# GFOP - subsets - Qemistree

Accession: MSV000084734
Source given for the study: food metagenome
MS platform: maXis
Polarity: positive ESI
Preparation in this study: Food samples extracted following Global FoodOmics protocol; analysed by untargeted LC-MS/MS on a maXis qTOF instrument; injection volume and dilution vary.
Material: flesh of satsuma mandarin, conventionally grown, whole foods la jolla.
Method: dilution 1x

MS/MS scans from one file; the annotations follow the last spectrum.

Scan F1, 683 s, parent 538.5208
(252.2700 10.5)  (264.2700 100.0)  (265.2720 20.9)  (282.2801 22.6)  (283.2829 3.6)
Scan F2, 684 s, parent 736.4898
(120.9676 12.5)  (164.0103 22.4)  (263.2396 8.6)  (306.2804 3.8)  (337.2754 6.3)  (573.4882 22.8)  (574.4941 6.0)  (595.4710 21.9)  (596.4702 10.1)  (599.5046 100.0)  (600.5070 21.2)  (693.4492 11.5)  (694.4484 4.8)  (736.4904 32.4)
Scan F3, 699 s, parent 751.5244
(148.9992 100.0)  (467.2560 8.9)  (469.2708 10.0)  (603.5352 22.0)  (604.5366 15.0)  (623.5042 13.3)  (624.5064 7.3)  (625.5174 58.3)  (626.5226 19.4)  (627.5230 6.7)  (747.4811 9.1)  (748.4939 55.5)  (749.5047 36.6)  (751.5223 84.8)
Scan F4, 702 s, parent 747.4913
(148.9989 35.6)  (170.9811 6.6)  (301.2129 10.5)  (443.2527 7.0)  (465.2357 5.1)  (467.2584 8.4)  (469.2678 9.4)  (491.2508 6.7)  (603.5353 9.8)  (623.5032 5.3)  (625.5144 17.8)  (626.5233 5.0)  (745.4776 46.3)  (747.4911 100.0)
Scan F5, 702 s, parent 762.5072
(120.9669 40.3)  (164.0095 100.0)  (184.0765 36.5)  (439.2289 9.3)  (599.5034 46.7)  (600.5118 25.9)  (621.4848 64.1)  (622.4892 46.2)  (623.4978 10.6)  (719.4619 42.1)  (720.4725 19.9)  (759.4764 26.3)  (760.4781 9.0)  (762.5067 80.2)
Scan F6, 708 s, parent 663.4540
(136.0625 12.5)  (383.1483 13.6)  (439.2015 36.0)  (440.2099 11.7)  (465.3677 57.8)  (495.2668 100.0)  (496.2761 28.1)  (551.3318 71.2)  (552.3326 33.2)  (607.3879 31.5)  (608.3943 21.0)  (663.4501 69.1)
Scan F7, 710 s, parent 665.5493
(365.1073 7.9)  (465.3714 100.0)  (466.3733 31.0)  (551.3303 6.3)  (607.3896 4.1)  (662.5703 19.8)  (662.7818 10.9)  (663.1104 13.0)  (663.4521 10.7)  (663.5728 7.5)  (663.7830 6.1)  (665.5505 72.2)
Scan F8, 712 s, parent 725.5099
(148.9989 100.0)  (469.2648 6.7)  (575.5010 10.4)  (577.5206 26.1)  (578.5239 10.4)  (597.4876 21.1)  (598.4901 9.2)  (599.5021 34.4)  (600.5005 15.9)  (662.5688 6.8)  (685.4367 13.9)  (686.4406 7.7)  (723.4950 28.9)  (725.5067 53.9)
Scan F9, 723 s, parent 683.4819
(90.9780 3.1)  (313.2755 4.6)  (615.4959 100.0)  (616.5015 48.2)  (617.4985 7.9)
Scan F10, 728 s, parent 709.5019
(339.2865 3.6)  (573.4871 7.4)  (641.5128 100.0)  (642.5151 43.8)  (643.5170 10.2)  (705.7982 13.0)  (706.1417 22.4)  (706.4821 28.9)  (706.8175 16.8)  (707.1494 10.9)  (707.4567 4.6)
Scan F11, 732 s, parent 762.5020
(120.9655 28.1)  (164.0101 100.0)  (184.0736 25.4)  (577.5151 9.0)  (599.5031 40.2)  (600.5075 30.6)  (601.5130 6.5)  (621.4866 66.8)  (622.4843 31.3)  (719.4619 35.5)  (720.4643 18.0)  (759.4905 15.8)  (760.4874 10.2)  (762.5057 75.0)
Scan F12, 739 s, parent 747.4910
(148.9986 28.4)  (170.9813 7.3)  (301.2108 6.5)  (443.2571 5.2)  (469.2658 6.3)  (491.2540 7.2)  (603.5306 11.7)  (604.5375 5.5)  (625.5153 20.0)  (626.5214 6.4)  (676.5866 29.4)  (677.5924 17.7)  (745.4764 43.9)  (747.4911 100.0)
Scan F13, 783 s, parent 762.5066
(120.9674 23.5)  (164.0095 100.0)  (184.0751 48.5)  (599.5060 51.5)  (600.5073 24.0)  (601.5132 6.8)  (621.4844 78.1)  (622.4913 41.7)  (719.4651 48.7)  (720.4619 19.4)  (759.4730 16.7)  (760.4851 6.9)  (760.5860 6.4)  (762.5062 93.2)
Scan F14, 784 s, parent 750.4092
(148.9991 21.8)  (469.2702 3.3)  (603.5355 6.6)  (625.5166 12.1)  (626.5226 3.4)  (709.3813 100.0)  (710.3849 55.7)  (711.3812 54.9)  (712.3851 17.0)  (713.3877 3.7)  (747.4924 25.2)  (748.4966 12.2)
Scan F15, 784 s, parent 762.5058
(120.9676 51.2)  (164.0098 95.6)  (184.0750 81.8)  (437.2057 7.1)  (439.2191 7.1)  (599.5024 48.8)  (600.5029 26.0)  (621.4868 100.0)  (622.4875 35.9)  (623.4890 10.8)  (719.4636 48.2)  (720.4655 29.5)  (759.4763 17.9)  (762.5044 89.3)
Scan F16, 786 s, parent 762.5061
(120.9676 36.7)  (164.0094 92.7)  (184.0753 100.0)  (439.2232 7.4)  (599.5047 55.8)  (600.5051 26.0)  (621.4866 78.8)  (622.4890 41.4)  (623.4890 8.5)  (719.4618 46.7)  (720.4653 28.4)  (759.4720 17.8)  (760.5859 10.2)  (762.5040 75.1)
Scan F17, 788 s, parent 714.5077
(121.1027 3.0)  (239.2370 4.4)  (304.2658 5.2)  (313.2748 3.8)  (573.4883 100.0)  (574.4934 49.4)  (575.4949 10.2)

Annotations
F1 (538.5208): Level 3: Cer 18:1;O2/16:0 | C34H67NO3 | [M+H]+.
Peak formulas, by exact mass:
282.2801 = C18H36NO+
264.2700 = C18H34N+
252.2700 = C17H34N+
F2 (736.4898): Ion C39H72NNaO8P+, likely [M+Na]+ of C39H72NO8P; structure open. Likely class: Glycerophospholipids.
Peak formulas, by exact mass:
736.4904 = C39H72NNaO8P+ precursor
694.4484 = C36H66NNaO8P+
693.4492 = C37H67NaO8P+
599.5046 = C37H68NaO4+
595.4710 = C37H64NaO4+
263.2396 = C18H31O+
164.0103 = C2H8NNaO4P+
F3 (751.5244): No confident match or formula.
F4 (747.4913): No annotation.
F5 (762.5072): Ion formula C41H74NNaO8P+; adduct and structure open. Likely class: Glycerophospholipids.
Peak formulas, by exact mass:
762.5067 = C41H74NNaO8P+ precursor
719.4619 = C39H69NaO8P+
164.0095 = C2H8NNaO4P+
F6 (663.4540): Putatively Tris(2,4-di-tert-butylphenyl)phosphate (C42H63O4P, [M+H]+): CC(C)(C)c1ccc(OP(=O)(Oc2ccc(C(C)(C)C)cc2C(C)(C)C)Oc2ccc(C(C)(C)C)cc2C(C)(C)C)c(C(C)(C)C)c1. Compound class: Organic acids and derivatives > Organic phosphoric acids and derivatives.
Peak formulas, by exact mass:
551.3318 = C34H48O4P+
495.2668 = C30H40O4P+
F7 (665.5493): Unassigned.
F8 (725.5099): Unknown.
F9 (683.4819): Unassigned.
F10 (709.5019): No confident match or formula.
F11 (762.5020): Ion formula C41H74NNaO8P+; adduct and structure open. Likely class: Glycerophospholipids.
Peak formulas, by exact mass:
762.5057 = C41H74NNaO8P+ precursor
720.4643 = C38H68NNaO8P+
719.4619 = C39H69NaO8P+
621.4866 = C39H66NaO4+
164.0101 = C2H8NNaO4P+
F12 (747.4910): No annotation.
F13 (762.5066): Ion formula C41H74NNaO8P+; adduct and structure open. Likely class: Glycerophospholipids.
Peak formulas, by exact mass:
762.5062 = C41H74NNaO8P+ precursor
720.4619 = C38H68NNaO8P+
719.4651 = C39H69NaO8P+
164.0095 = C2H8NNaO4P+
F14 (750.4092): Unassigned.
F15 (762.5058): Ion formula C41H74NNaO8P+; adduct and structure open.
Peak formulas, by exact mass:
762.5044 = C41H74NNaO8P+ precursor
720.4655 = C38H68NNaO8P+
719.4636 = C39H69NaO8P+
621.4868 = C39H66NaO4+
164.0098 = C2H8NNaO4P+
F16 (762.5061): Ion formula C41H74NNaO8P+; adduct and structure open. Likely class: Glycerophospholipids.
Peak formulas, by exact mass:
762.5040 = C41H74NNaO8P+ precursor
720.4653 = C38H68NNaO8P+
719.4618 = C39H69NaO8P+
621.4866 = C39H66NaO4+
439.2232 = C21H37NaO6P+
164.0094 = C2H8NNaO4P+
F17 (714.5077): [M+H]+ of PE 34:3, C39H72NO8P (rule-based lipid annotation).
Peak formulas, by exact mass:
573.4883 = C37H65O4+
304.2658 = C20H34NO+
239.2370 = C16H31O+
